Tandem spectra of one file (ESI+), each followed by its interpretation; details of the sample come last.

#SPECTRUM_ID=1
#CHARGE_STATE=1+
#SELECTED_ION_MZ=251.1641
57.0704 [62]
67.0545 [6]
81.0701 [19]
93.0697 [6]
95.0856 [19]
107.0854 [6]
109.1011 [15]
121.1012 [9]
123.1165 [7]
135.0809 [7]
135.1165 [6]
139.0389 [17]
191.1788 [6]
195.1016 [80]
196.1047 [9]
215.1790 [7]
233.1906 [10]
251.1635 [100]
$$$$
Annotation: C15H23O3+; most likely C15H22O3 as [M+H]+. No structure assigned. Eluted at 4.9 min.
Structure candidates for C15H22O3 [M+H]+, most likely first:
3,5-Di-Tert-Butyl-4-Hydroxybenzoic Acid, CC(C)(C)c1cc(C(=O)O)cc(C(C)(C)C)c1O (0.15)
not listed (0.85)
Assigned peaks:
251.1635: C15H23O3+ (precursor)
195.1016: C11H15O3+ loss of C4H8
139.0389: C7H7O3+
135.1165: C10H15+
135.0809: C9H11O+
123.1165: C9H15+
121.1012: C9H13+
109.1011: C8H13+
107.0854: C8H11+
95.0856: C7H11+
93.0697: C7H9+
81.0701: C6H9+
67.0545: C5H7+
57.0704: C4H9+

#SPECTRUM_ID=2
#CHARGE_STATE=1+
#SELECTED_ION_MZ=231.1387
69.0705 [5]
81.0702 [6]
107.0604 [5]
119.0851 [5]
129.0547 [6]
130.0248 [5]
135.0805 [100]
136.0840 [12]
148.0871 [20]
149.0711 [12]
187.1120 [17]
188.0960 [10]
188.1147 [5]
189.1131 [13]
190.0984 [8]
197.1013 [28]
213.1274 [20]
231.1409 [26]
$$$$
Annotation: Composition C15H19O2+; not identified further. Eluted at 4.9 min.
Assigned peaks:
213.1274: C15H17O+ loss of H2O
187.1120: C13H15O+ loss of C2H4O
135.0805: C9H11O+ loss of C6H8O
119.0851: C9H11+
81.0702: C6H9+
69.0705: C5H9+

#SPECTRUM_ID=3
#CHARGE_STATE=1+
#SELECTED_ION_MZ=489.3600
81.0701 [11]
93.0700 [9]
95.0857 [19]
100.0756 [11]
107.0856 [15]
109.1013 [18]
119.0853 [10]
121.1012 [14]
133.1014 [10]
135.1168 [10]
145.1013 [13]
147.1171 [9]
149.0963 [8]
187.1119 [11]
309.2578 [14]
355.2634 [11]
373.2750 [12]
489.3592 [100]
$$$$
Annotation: Composition C30H49O5+; not identified further. Eluted at 4.7 min.
Assigned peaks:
489.3592: C30H49O5+ (precursor)
373.2750: C24H37O3+
355.2634: C24H35O2+
309.2578: C23H33+
187.1119: C13H15O+
149.0963: C10H13O+
147.1171: C11H15+
145.1013: C11H13+
135.1168: C10H15+
133.1014: C10H13+
121.1012: C9H13+
119.0853: C9H11+
109.1013: C8H13+
107.0856: C8H11+
95.0857: C7H11+
93.0700: C7H9+
81.0701: C6H9+

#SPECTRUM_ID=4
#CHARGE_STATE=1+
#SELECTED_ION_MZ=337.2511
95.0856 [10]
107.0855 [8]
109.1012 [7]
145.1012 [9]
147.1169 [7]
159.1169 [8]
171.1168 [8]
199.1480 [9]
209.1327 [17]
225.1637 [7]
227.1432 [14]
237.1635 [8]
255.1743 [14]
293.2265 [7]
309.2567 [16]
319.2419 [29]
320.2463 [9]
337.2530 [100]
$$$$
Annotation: Composition C24H33O+; not identified further. Eluted at 4.7 min.
Assigned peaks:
337.2530: C24H33O+ (precursor)
319.2419: C24H31+ loss of H2O
309.2567: C23H33+ loss of CO
293.2265: C22H29+ loss of C2H4O
255.1743: C18H23O+ loss of C6H10
237.1635: C18H21+
227.1432: C16H19O+
225.1637: C17H21+
209.1327: C16H17+
199.1480: C15H19+
171.1168: C13H15+
159.1169: C12H15+
147.1169: C11H15+
145.1012: C11H13+
109.1012: C8H13+
107.0855: C8H11+
95.0856: C7H11+

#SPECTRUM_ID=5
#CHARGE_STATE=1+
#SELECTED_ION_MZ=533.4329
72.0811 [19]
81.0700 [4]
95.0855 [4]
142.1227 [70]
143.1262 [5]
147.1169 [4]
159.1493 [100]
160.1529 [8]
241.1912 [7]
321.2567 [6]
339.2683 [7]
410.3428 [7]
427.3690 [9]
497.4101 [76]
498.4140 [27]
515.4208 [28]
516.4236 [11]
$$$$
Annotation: C32H57N2O4+; most likely C32H56N2O4 as [M+H]+. No structure assigned. Eluted at 4.8 min.
Structure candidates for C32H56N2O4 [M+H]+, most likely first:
CCC(=O)NCCCCCNC(=O)CCC(C)C1CCC2C3CCC4CC(O)CCC4(C)C3CC(O)C12C (in silico) (0.18)
not listed (0.82)
Assigned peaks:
515.4208: C32H55N2O3+ loss of H2O
497.4101: C32H53N2O2+ loss of 2 H2O
427.3690: C28H47N2O+
241.1912: C13H25N2O2+
159.1493: C8H19N2O+
147.1169: C11H15+
142.1227: C8H16NO+
95.0855: C7H11+
81.0700: C6H9+
72.0811: C4H10N+

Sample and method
Organism or sample type: Rattus norvegicus
MS platform: Q Exactive
Study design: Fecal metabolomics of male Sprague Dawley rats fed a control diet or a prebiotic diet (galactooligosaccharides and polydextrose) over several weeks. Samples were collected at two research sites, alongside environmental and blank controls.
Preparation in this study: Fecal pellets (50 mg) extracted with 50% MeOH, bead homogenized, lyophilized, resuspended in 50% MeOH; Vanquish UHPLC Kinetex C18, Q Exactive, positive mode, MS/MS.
Sample: material: feces
Study: ONR RatStudy
Tags: Sleep Deprivation
